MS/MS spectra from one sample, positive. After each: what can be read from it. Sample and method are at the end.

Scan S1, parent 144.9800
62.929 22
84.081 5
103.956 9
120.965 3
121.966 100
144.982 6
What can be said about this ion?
No confident match or formula. tR 11.3 min.

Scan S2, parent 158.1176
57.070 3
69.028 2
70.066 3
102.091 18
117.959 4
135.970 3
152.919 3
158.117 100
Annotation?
Composition C8H16NO2+; not identified further. (p = 1.00). tR 11.8 min.
Peaks: 57.070 = C4H9+ (C4H7NO2 lost); 70.066 = C4H8N+ (C4H8O2 lost); 102.091 = C5H12NO+ (C3H4O lost); 158.117 = precursor

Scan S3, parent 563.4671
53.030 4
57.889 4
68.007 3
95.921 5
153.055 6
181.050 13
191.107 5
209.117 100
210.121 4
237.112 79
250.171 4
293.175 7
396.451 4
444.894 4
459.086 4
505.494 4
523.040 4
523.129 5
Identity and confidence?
Ion C35H63O5+, likely [M+H]+ of C35H62O5; structure open. (p = 0.94). tR 11.9 min.
Peaks: 153.055 = C8H9O3+; 181.050 = C9H9O4+; 191.107 = C12H15O2+; 209.117 = C12H17O3+; 237.112 = C13H17O4+; 293.175 = C17H25O4+

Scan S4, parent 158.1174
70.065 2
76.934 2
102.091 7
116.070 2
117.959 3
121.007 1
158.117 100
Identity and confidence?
Composition C8H16NO2+; not identified further. (p = 1.00). tR 12.9 min.
Peaks: 70.065 = C4H8N+ (C4H8O2 lost); 102.091 = C5H12NO+ (C3H4O lost); 116.070 = C5H10NO2+ (C3H6 lost); 158.117 = precursor

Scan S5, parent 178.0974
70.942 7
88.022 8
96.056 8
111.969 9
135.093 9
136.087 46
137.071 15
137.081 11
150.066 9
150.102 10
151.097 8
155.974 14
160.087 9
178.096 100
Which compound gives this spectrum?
Composition C9H12N3O+; not identified further. (p = 0.93). tR 13.0 min.
Peaks: 96.056 = C4H6N3+ (C5H6O lost); 135.093 = C8H11N2+ (HNCO lost); 136.087 = C7H10N3+ (C2H2O lost); 137.071 = C7H9N2O+ (C2H3N lost); 150.066 = C7H8N3O+ (C2H4 lost); 150.102 = C8H12N3+ (CO lost); 160.087 = C9H10N3+ (H2O lost); 178.096 = precursor

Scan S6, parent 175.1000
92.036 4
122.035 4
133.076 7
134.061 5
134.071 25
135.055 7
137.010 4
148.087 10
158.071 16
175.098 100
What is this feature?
Composition C9H11N4+; not identified further. (p = 0.91). tR 13.0 min.
Peaks: 133.076 = C8H9N2+ (CH2N2 lost); 134.071 = C7H8N3+ (C2H3N lost); 148.087 = C8H10N3+ (HCN lost); 158.071 = C9H8N3+ (NH3 lost); 175.098 = precursor

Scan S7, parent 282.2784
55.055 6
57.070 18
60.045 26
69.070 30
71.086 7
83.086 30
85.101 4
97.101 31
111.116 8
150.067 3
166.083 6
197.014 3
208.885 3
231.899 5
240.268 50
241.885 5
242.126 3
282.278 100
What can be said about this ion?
Composition C18H36NO+; not identified further. (p = 1.00). tR 13.8 min.
Candidates, with the chance of each: N-[(E)-hexadec-2-enyl]acetamide, CCCCCCCCCCCCCC=CCNC(C)=O as [M+H]+, p=26%; N-[(2S,3R)-3-hydroxyhexadecan-2-yl]acetamide, CCCCCCCCCCCCCC(O)C(C)NC(C)=O as [M+H-H2O]+, p=8%; other, p=66%
Peaks: 55.055 = C4H7+; 57.070 = C4H9+; 60.045 = C2H6NO+; 69.070 = C5H9+; 71.086 = C5H11+; 83.086 = C6H11+ (C12H25NO lost); 85.101 = C6H13+ (C12H23NO lost); 97.101 = C7H13+ (C11H23NO lost); 111.116 = C8H15+ (C10H21NO lost); 240.268 = C16H34N+ (C2H2O lost); 282.278 = precursor

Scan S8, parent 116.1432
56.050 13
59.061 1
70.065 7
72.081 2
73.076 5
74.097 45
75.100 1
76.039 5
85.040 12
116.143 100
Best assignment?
Ion C7H18N+, likely [M+H]+ of C7H17N; structure open. Class: Organonitrogen compounds. (p = 0.94). tR 13.8 min.
Peaks: 74.097 = C4H12N+ (C3H6 lost); 116.143 = precursor

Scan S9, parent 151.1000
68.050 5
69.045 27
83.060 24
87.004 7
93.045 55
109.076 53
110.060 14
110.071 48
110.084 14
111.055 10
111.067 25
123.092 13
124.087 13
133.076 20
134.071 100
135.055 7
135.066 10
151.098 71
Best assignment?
Composition C7H11N4+; not identified further. (p = 0.92). tR 13.9 min.
Peaks: 68.050 = C4H6N+ (C3H5N3 lost); 69.045 = C3H5N2+ (C4H6N2 lost); 83.060 = C4H7N2+ (C3H4N2 lost); 93.045 = C5H5N2+ (C2H6N2 lost); 109.076 = C6H9N2+ (CH2N2 lost); 110.071 = C5H8N3+ (C2H3N lost); 111.067 = C4H7N4+ (C3H4 lost); 124.087 = C6H10N3+ (HCN lost); 134.071 = C7H8N3+ (NH3 lost); 135.066 = C6H7N4+ (CH4 lost); 151.098 = precursor

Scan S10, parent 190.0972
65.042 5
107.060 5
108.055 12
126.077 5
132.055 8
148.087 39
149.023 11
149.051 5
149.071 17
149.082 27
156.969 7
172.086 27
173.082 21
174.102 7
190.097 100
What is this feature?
Composition C10H12N3O+; not identified further. (p = 1.00). tR 14.0 min.
Peaks: 107.060 = C6H7N2+ (C4H5NO lost); 108.055 = C5H6N3+ (C5H6O lost); 132.055 = C7H6N3+ (C3H6O lost); 148.087 = C8H10N3+ (C2H2O lost); 149.071 = C8H9N2O+ (C2H3N lost); 172.086 = C10H10N3+ (H2O lost); 190.097 = precursor

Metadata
Mass spectrometer: Q Exactive
Study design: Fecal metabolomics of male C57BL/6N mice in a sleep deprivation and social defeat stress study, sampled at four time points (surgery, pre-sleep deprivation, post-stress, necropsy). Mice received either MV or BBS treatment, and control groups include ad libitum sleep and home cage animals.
Run type: blank
Method: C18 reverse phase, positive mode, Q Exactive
Data set: ONR Primary - Stool
Tags: sleep, GNPS, ONR, Stool, Metabolomics
